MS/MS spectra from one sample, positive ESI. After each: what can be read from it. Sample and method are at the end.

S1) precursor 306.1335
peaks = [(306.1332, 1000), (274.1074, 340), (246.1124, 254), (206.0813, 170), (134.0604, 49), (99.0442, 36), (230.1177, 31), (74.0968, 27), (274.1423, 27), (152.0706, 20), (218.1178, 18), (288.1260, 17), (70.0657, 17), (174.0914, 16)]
Composition C16H20NO5+; not identified further. Elutes at 2.5 min.
Peak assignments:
70.0657: C4H8N+
74.0968: C4H12N+
99.0442: C5H7O2+
134.0604: C8H8NO+ (C8H12O4 lost)
152.0706: C8H10NO2+ (C8H10O3 lost)
174.0914: C11H12NO+ (C5H8O4 lost)
206.0813: C11H12NO3+ (C5H8O2 lost)
218.1178: C13H16NO2+ (C3H4O3 lost)
230.1177: C14H16NO2+ (C2H4O3 lost)
246.1124: C14H16NO3+ (C2H4O2 lost)
274.1074: C15H16NO4+ (CH4O lost)
306.1332: C16H20NO5+ precursor

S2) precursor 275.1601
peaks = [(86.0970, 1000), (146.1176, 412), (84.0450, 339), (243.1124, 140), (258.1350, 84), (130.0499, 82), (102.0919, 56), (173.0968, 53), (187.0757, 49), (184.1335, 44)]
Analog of gamma-Glutamylleucine (CC(C)CC(NC(=O)CCC(N)C(=O)O)C(=O)O); mass difference +14.0157, +CH2. Ion C12H23N2O5+, neutral C12H22N2O5. Treat the relationship as a lead only. Elutes at 2.8 min.
Peak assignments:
84.0450: C4H6NO+ (C8H17NO4 lost)
86.0970: C5H12N+ (C7H11NO5 lost)
130.0499: C5H8NO3+ (C7H15NO2 lost)
146.1176: C7H16NO2+ (C5H7NO3 lost)
184.1335: C10H18NO2+ (C2H5NO3 lost)
258.1350: C12H20NO5+ (NH3 lost)

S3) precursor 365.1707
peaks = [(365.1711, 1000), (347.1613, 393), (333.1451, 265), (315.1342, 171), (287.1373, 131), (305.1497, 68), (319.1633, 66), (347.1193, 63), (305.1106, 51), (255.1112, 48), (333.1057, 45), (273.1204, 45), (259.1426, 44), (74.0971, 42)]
Composition C18H25N2O6+; not identified further. Elutes at 2.7 min.
Peak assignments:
74.0971: C4H12N+
255.1112: C12H17NO5+•
273.1204: C12H19NO6+•
287.1373: C13H21NO6+•
305.1497: C16H21N2O4+ (C2H4O2 lost)
315.1342: C17H19N2O4+ (CH6O2 lost)
333.1451: C17H21N2O5+ (CH4O lost)
347.1613: C18H23N2O5+ (H2O lost)
365.1711: C18H25N2O6+ precursor

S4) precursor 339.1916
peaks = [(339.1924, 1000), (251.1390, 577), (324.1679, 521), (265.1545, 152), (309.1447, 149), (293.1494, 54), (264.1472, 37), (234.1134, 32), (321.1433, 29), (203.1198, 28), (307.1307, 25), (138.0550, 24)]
Tentative composition C17H27N2O5+. Elutes at 2.8 min.
Peak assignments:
138.0550: C7H8NO2+
234.1134: C13H16NO3+ (C4H11NO2 lost)
251.1390: C13H19N2O3+ (C4H8O2 lost)
265.1545: C14H21N2O3+ (C3H6O2 lost)
293.1494: C15H21N2O4+ (C2H6O lost)
309.1447: C15H21N2O5+ (C2H6 lost)
324.1679: C16H24N2O5+•
339.1924: C17H27N2O5+ precursor

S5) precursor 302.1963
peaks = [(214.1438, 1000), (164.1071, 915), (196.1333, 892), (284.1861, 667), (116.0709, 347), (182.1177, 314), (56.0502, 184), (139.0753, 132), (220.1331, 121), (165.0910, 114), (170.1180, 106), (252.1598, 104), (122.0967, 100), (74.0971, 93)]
Ion C15H28NO5+, likely [M+H]+ of C15H27NO5; structure open. Elutes at 2.9 min.
Peak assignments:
56.0502: C3H6N+
74.0971: C4H12N+
116.0709: C5H10NO2+ (C10H18O3 lost)
122.0967: C8H12N+ (C7H16O5 lost)
139.0753: C8H11O2+ (C7H17NO3 lost)
164.1071: C10H14NO+ (C5H14O4 lost)
165.0910: C10H13O2+ (C5H15NO3 lost)
170.1180: C9H16NO2+ (C6H12O3 lost)
182.1177: C10H16NO2+ (C5H12O3 lost)
196.1333: C11H18NO2+ (C4H10O3 lost)
214.1438: C11H20NO3+ (C4H8O2 lost)
220.1331: C13H18NO2+ (C2H10O3 lost)
252.1598: C14H22NO3+ (CH6O2 lost)
284.1861: C15H26NO4+ (H2O lost)

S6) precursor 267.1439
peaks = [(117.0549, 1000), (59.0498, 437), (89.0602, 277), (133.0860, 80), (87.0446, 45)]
Ion C11H23O7+, likely [M+H]+ of C11H22O7; structure open. Class: Carboxylic acids and derivatives. Elutes at 2.6 min.
Chance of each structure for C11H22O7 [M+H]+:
COC(=O)COCCOCCOCCOCCO, p=0.26
something else, p=0.74
Peak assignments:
59.0498: C3H7O+
87.0446: C4H7O2+ (C7H16O5 lost)
89.0602: C4H9O2+ (C7H14O5 lost)
117.0549: C5H9O3+ (C6H14O4 lost)
133.0860: C6H13O3+ (C5H10O4 lost)

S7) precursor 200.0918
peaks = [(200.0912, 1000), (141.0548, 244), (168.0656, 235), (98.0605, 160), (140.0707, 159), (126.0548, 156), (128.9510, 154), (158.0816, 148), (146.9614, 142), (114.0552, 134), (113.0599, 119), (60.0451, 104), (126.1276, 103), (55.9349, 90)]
Composition C9H14NO4+; not identified further. Elutes at 2.6 min.
Peak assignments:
60.0451: C2H6NO+ (C7H8O3 lost)
98.0605: C5H8NO+ (C4H6O3 lost)
113.0599: C6H9O2+ (C3H5NO2 lost)
114.0552: C5H8NO2+ (C4H6O2 lost)
126.0548: C6H8NO2+ (C3H6O2 lost)
140.0707: C7H10NO2+ (C2H4O2 lost)
141.0548: C7H9O3+ (C2H5NO lost)
158.0816: C7H12NO3+ (C2H2O lost)
168.0656: C8H10NO3+ (CH4O lost)
200.0912: C9H14NO4+ precursor

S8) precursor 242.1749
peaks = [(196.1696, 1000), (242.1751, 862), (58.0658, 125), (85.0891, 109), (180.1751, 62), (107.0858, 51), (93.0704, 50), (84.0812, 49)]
Ion C13H24NO3+, likely [M+H]+ of C13H23NO3; structure open. Elutes at 2.5 min.
Peak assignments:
58.0658: C3H8N+ (C10H16O3 lost)
84.0812: C5H10N+ (C8H14O3 lost)
93.0704: C7H9+ (C6H15NO3 lost)
107.0858: C8H11+ (C5H13NO3 lost)
180.1751: C12H22N+ (CH2O3 lost)
196.1696: C12H22NO+ (CH2O2 lost)
242.1751: C13H24NO3+ precursor

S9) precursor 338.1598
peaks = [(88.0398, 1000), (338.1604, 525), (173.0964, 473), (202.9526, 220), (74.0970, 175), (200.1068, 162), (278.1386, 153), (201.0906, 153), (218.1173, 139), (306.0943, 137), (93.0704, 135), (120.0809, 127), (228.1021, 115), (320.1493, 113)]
Composition C17H24NO6+; not identified further. Elutes at 2.7 min.
Peak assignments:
74.0970: C4H12N+
88.0398: C3H6NO2+
93.0704: C7H9+
120.0809: C8H10N+
173.0964: C12H13O+ (C5H11NO5 lost)
200.1068: C13H14NO+ (C4H10O5 lost)
201.0906: C13H13O2+ (C4H11NO4 lost)
218.1173: C13H16NO2+ (C4H8O4 lost)
228.1021: C14H14NO2+ (C3H10O4 lost)
278.1386: C15H20NO4+ (C2H4O2 lost)
320.1493: C17H22NO5+ (H2O lost)
338.1604: C17H24NO6+ precursor

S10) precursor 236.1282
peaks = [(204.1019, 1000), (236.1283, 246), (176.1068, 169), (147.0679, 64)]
Ion C13H18NO3+, likely [M+H]+ of C13H17NO3; structure open. Elutes at 2.7 min.
Peak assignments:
176.1068: C11H14NO+ (C2H4O2 lost)
204.1019: C12H14NO2+ (CH4O lost)
236.1283: C13H18NO3+ precursor

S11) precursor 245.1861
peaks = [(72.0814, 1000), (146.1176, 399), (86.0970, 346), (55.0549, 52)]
Ion C12H25N2O3+, likely [M+H]+ of C12H24N2O3; structure open. Class: Carboxylic acids and derivatives. Elutes at 2.8 min.
Peak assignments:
55.0549: C4H7+ (C8H18N2O3 lost)
72.0814: C4H10N+ (C8H15NO3 lost)
86.0970: C5H12N+ (C7H13NO3 lost)
146.1176: C7H16NO2+ (C5H9NO lost)

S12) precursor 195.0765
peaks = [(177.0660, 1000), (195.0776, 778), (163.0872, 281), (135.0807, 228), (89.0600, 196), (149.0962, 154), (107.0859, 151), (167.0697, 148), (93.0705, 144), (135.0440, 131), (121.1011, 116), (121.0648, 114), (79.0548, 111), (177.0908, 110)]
Ion C9H11N2O3+, likely [M+H]+ of C9H10N2O3; structure open. Elutes at 2.5 min.
Peak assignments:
79.0548: C6H7+ (C3H4N2O3 lost)
93.0705: C7H9+ (C2H2N2O3 lost)
107.0859: C8H11+ (CN2O3 lost)
121.0648: C8H9O+ (CH2N2O2 lost)
135.0440: C8H7O2+ (CH4N2O lost)
177.0660: C9H9N2O2+ (H2O lost)
195.0776: C9H11N2O3+ precursor

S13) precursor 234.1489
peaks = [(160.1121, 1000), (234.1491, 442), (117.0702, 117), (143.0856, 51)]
Composition C14H20NO2+; not identified further. Elutes at 2.8 min.
Peak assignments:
117.0702: C9H9+ (C5H11NO2 lost)
143.0856: C11H11+ (C3H9NO2 lost)
160.1121: C11H14N+ (C3H6O2 lost)
234.1491: C14H20NO2+ precursor

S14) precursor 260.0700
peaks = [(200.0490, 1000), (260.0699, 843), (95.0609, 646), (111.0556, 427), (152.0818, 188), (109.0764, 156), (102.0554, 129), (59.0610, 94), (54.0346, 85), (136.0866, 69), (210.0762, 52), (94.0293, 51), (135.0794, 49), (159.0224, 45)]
Ion C9H14N3O4S+, likely [M+H]+ of C9H13N3O4S; structure open. Class: Carboxylic acids and derivatives. Elutes at 2.7 min.
Peak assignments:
54.0346: C3H4N+
59.0610: C2H7N2+
94.0293: C5H4NO+ (C4H10N2O3S lost)
95.0609: C5H7N2+ (C4H7NO4S lost)
102.0554: C4H8NO2+ (C5H6N2O2S lost)
109.0764: C6H9N2+ (C3H5NO4S lost)
111.0556: C5H7N2O+ (C4H7NO3S lost)
136.0866: C7H10N3+ (C2H4O4S lost)
152.0818: C7H10N3O+ (C2H4O3S lost)
159.0224: C5H7N2O2S+ (C4H7NO2 lost)
200.0490: C7H10N3O2S+ (C2H4O2 lost)
260.0699: C9H14N3O4S+ precursor

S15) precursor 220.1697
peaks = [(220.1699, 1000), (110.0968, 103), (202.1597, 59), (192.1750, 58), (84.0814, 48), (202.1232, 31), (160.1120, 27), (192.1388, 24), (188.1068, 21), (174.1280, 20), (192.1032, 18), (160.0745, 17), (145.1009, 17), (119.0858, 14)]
Composition C14H22NO+; not identified further. Elutes at 2.8 min.
Peak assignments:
84.0814: C5H10N+ (C9H12O lost)
110.0968: C7H12N+ (C7H10O lost)
119.0858: C9H11+ (C5H11NO lost)
145.1009: C11H13+ (C3H9NO lost)
160.1120: C11H14N+ (C3H8O lost)
174.1280: C12H16N+ (C2H6O lost)
192.1388: C12H18NO+ (C2H4 lost)
192.1750: C13H22N+ (CO lost)
202.1597: C14H20N+ (H2O lost)
220.1699: C14H22NO+ precursor

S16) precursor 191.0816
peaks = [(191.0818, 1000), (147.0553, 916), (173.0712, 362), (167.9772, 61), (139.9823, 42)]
Composition C10H11N2O2+; not identified further. Elutes at 2.9 min.
Chance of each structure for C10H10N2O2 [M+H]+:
3-(2-Hydroxyethyl)quinazolin-4(3H)-one, O=c1c2ccccc2ncn1CCO, p=0.10
something else, p=0.90
Peak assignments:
147.0553: C8H7N2O+ (C2H4O lost)
173.0712: C10H9N2O+ (H2O lost)
191.0818: C10H11N2O2+ precursor

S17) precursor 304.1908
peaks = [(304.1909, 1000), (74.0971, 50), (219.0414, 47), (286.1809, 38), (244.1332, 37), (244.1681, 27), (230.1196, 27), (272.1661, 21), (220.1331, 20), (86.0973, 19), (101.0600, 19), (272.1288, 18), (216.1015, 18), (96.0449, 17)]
Composition C18H26NO3+; not identified further. Elutes at 2.7 min.
Peak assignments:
74.0971: C4H12N+
86.0973: C5H12N+
96.0449: C5H6NO+
101.0600: C5H9O2+
216.1015: C13H14NO2+ (C5H12O lost)
220.1331: C13H18NO2+ (C5H8O lost)
244.1332: C15H18NO2+ (C3H8O lost)
286.1809: C18H24NO2+ (H2O lost)
304.1909: C18H26NO3+ precursor

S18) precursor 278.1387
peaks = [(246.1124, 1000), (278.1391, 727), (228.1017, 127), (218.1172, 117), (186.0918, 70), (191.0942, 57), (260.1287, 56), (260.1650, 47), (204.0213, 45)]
Composition C15H20NO4+; not identified further. Elutes at 2.8 min.
Peak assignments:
186.0918: C12H12NO+ (C3H8O3 lost)
218.1172: C13H16NO2+ (C2H4O2 lost)
228.1017: C14H14NO2+ (CH6O2 lost)
246.1124: C14H16NO3+ (CH4O lost)
260.1287: C15H18NO3+ (H2O lost)
278.1391: C15H20NO4+ precursor

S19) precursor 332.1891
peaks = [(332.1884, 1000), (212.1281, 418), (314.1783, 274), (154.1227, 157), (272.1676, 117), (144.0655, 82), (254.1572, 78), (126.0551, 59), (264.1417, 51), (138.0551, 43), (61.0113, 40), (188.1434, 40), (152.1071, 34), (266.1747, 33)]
Level 4: C16H30NO4S+. Elutes at 2.5 min.
Peak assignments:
61.0113: C2H5S+
126.0551: C6H8NO2+
138.0551: C7H8NO2+ (C9H22O2S lost)
144.0655: C6H10NO3+ (C10H20OS lost)
152.1071: C9H14NO+ (C7H16O3S lost)
154.1227: C9H16NO+ (C7H14O3S lost)
188.1434: C13H18N+ (C3H12O4S lost)
212.1281: C11H18NO3+ (C5H12OS lost)
254.1572: C14H24NOS+ (C2H6O3 lost)
264.1417: C15H22NOS+ (CH8O3 lost)
266.1747: C15H24NO3+ (CH6OS lost)
272.1676: C14H26NO2S+ (C2H4O2 lost)
314.1783: C16H28NO3S+ (H2O lost)
332.1884: C16H30NO4S+ precursor

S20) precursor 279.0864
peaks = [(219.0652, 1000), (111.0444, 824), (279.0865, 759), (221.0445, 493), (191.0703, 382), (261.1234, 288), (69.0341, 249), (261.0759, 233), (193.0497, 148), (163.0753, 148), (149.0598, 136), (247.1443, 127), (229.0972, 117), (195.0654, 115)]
Composition C14H15O6+; not identified further. Elutes at 2.6 min.
Peak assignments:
69.0341: C4H5O+
111.0444: C6H7O2+ (C8H8O4 lost)
149.0598: C9H9O2+ (C5H6O4 lost)
163.0753: C10H11O2+ (C4H4O4 lost)
191.0703: C11H11O3+ (C3H4O3 lost)
193.0497: C10H9O4+ (C4H6O2 lost)
195.0654: C10H11O4+ (C4H4O2 lost)
219.0652: C12H11O4+ (C2H4O2 lost)
221.0445: C11H9O5+ (C3H6O lost)
261.0759: C14H13O5+ (H2O lost)
279.0865: C14H15O6+ precursor

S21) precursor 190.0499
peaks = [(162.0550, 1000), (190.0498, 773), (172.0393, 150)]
Ion C10H8NO3+, likely [M+H]+ of C10H7NO3; structure open. Class: Quinolines and derivatives. Elutes at 2.6 min.
Chance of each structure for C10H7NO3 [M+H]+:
Kynurenic acid, O=C(O)c1cc(=O)c2ccccc2[nH]1, p=0.30
8-hydroxy-2-quinolinecarboxylic acid, O=C(O)c1ccc2cccc(O)c2n1, p=0.06
something else, p=0.64
Peak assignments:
162.0550: C9H8NO2+ (CO lost)
172.0393: C10H6NO2+ (H2O lost)
190.0498: C10H8NO3+ precursor

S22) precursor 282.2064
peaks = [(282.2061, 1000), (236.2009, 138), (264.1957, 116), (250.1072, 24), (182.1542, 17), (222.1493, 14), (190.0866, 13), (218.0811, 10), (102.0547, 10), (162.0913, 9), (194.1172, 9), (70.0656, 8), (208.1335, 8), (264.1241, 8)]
Composition C16H28NO3+; not identified further. Elutes at 2.6 min.
Peak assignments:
70.0656: C4H8N+
102.0547: C4H8NO2+ (C12H20O lost)
182.1542: C11H20NO+ (C5H8O2 lost)
194.1172: C11H16NO2+ (C5H12O lost)
208.1335: C12H18NO2+ (C4H10O lost)
222.1493: C13H20NO2+ (C3H8O lost)
236.2009: C15H26NO+ (CH2O2 lost)
264.1957: C16H26NO2+ (H2O lost)
282.2061: C16H28NO3+ precursor

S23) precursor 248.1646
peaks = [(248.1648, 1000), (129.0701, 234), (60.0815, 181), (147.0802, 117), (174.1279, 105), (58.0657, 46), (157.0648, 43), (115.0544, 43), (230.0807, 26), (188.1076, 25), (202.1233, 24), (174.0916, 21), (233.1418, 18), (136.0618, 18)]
Composition C15H22NO2+; not identified further. Elutes at 2.7 min.
Peak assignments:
58.0657: C3H8N+ (C12H14O2 lost)
60.0815: C3H10N+ (C12H12O2 lost)
115.0544: C9H7+ (C6H15NO2 lost)
129.0701: C10H9+ (C5H13NO2 lost)
147.0802: C10H11O+ (C5H11NO lost)
174.0916: C11H12NO+ (C4H10O lost)
174.1279: C12H16N+ (C3H6O2 lost)
188.1076: C12H14NO+ (C3H8O lost)
202.1233: C13H16NO+ (C2H6O lost)
248.1648: C15H22NO2+ precursor

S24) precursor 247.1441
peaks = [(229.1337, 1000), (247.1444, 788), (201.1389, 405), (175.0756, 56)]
Composition C14H19N2O2+; not identified further. Elutes at 2.5 min.
Peak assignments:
175.0756: C11H11O2+ (C3H8N2 lost)
201.1389: C13H17N2+ (CH2O2 lost)
229.1337: C14H17N2O+ (H2O lost)
247.1444: C14H19N2O2+ precursor

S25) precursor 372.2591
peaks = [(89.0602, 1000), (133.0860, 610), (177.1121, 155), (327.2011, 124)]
Ion C16H38NO8+, likely [M+NH4]+ of C16H34O8; structure open. Class: Organooxygen compounds. Elutes at 2.5 min.
Chance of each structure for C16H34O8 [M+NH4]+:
CCOCCOCCOCCOCCOCCOCCOCCO, p=0.20
something else, p=0.80
Peak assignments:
89.0602: C4H9O2+
133.0860: C6H13O3+
177.1121: C8H17O4+ (C8H21NO4 lost)
327.2011: C14H31O8+ (C2H7N lost)

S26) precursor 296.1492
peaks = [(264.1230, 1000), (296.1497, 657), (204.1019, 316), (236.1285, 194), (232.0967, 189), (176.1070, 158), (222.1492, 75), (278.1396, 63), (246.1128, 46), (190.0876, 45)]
Ion C15H22NO5+, likely [M+H]+ of C15H21NO5; structure open. Elutes at 2.6 min.
Peak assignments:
176.1070: C11H14NO+ (C4H8O4 lost)
190.0876: C11H12NO2+ (C4H10O3 lost)
204.1019: C12H14NO2+ (C3H8O3 lost)
222.1492: C13H20NO2+ (C2H2O3 lost)
232.0967: C13H14NO3+ (C2H8O2 lost)
236.1285: C13H18NO3+ (C2H4O2 lost)
246.1128: C14H16NO3+ (CH6O2 lost)
264.1230: C14H18NO4+ (CH4O lost)
278.1396: C15H20NO4+ (H2O lost)
296.1497: C15H22NO5+ precursor

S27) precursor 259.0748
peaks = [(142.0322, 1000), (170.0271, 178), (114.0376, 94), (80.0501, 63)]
Ion C10H15N2O4S+, likely [M+H]+ of C10H14N2O4S; structure open. Class: Carboxylic acids and derivatives. Elutes at 2.8 min.
Peak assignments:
80.0501: C5H6N+ (C5H9NO4S lost)
114.0376: C5H8NS+ (C5H7NO4 lost)
142.0322: C6H8NOS+ (C4H7NO3 lost)
170.0271: C7H8NO2S+ (C3H7NO2 lost)

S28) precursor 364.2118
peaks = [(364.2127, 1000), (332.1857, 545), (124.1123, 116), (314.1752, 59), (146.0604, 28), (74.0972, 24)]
Ion C20H30NO5+, likely [M+H]+ of C20H29NO5; structure open. Elutes at 2.6 min.
Peak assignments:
74.0972: C4H12N+
124.1123: C8H14N+
146.0604: C9H8NO+
314.1752: C19H24NO3+ (CH6O2 lost)
332.1857: C19H26NO4+ (CH4O lost)
364.2127: C20H30NO5+ precursor

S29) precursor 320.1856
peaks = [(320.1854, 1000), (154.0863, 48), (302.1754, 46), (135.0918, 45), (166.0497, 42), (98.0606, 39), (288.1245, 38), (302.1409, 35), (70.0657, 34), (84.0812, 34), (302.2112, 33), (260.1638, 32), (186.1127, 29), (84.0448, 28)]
Composition C18H26NO4+; not identified further. Elutes at 2.5 min.
Peak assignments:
70.0657: C4H8N+
84.0448: C4H6NO+
84.0812: C5H10N+
98.0606: C5H8NO+
154.0863: C8H12NO2+ (C10H14O2 lost)
166.0497: C8H8NO3+ (C10H18O lost)
186.1127: C9H16NO3+ (C9H10O lost)
302.1754: C18H24NO3+ (H2O lost)
320.1854: C18H26NO4+ precursor

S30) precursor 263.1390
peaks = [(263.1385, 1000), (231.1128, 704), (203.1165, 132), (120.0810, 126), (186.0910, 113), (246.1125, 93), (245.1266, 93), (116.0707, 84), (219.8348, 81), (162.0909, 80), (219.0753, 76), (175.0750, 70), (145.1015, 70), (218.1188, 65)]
Composition C14H19N2O3+; not identified further. Elutes at 2.6 min.
Peak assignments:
116.0707: C5H10NO2+ (C9H9NO lost)
120.0810: C8H10N+ (C6H9NO3 lost)
145.1015: C11H13+ (C3H6N2O3 lost)
162.0909: C10H12NO+ (C4H7NO2 lost)
175.0750: C11H11O2+ (C3H8N2O lost)
186.0910: C12H12NO+ (C2H7NO2 lost)
218.1188: C13H16NO2+ (CH3NO lost)
231.1128: C13H15N2O2+ (CH4O lost)
246.1125: C14H16NO3+ (NH3 lost)
263.1385: C14H19N2O3+ precursor

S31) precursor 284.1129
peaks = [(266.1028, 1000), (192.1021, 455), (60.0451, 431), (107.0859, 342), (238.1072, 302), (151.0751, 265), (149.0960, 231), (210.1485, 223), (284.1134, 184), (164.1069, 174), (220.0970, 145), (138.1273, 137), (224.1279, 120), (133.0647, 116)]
Ion C13H18NO6+, likely [M+H]+ of C13H17NO6; structure open. Elutes at 2.5 min.
Peak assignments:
60.0451: C2H6NO+
107.0859: C8H11+ (C5H7NO6 lost)
133.0647: C9H9O+ (C4H9NO5 lost)
138.1273: C9H16N+ (C4H2O6 lost)
149.0960: C10H13O+ (C3H5NO5 lost)
151.0751: C9H11O2+ (C4H7NO4 lost)
164.1069: C10H14NO+ (C3H4O5 lost)
192.1021: C11H14NO2+ (C2H4O4 lost)
220.0970: C12H14NO3+ (CH2O2 + H2O lost)
238.1072: C12H16NO4+ (CH2O2 lost)
266.1028: C13H16NO5+ (H2O lost)
284.1134: C13H18NO6+ precursor

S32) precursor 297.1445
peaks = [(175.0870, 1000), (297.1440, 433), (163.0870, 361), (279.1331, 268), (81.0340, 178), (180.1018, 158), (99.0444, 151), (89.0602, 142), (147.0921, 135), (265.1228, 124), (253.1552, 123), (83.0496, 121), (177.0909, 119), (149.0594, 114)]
Ion C14H21N2O5+, likely [M+H]+ of C14H20N2O5; structure open. Elutes at 2.7 min.
Peak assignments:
81.0340: C5H5O+
83.0496: C5H7O+
89.0602: C4H9O2+
99.0444: C5H7O2+ (C9H14N2O3 lost)
147.0921: C9H11N2+ (C5H10O5 lost)
149.0594: C9H9O2+ (C5H12N2O3 lost)
163.0870: C9H11N2O+ (C5H10O4 lost)
175.0870: C10H11N2O+ (C4H10O4 lost)
180.1018: C10H14NO2+ (C4H7NO3 lost)
253.1552: C13H21N2O3+ (CO2 lost)
297.1440: C14H21N2O5+ precursor

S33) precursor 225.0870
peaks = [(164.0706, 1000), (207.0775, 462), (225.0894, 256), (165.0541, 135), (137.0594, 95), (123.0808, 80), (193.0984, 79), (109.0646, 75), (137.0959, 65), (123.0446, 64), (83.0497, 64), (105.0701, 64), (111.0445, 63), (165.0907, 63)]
Ion C10H13N2O4+, likely [M+H]+ of C10H12N2O4; structure open. Elutes at 2.5 min.
Peak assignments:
83.0497: C5H7O+ (C5H6N2O3 lost)
105.0701: C8H9+ (C2H4N2O4 lost)
109.0646: C7H9O+ (C3H4N2O3 lost)
111.0445: C6H7O2+ (C4H6N2O2 lost)
123.0446: C7H7O2+ (C3H6N2O2 lost)
123.0808: C8H11O+ (C2H2N2O3 lost)
137.0594: C8H9O2+ (C2H4N2O2 lost)
137.0959: C9H13O+ (CN2O3 lost)
164.0706: C9H10NO2+ (CH3NO2 lost)
165.0541: C9H9O3+ (CH4N2O lost)
207.0775: C10H11N2O3+ (H2O lost)
225.0894: C10H13N2O4+ precursor

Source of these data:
Source given for the study: environmental samples
Mass spectrometer: Q Exactive HF
Preparation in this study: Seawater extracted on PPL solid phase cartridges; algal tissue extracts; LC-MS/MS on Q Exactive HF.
Sample: extract: PPL solid phase extraction; material: seawater dissolved organic matter; water position: Benthos; setting: kelp forest site 1
Project: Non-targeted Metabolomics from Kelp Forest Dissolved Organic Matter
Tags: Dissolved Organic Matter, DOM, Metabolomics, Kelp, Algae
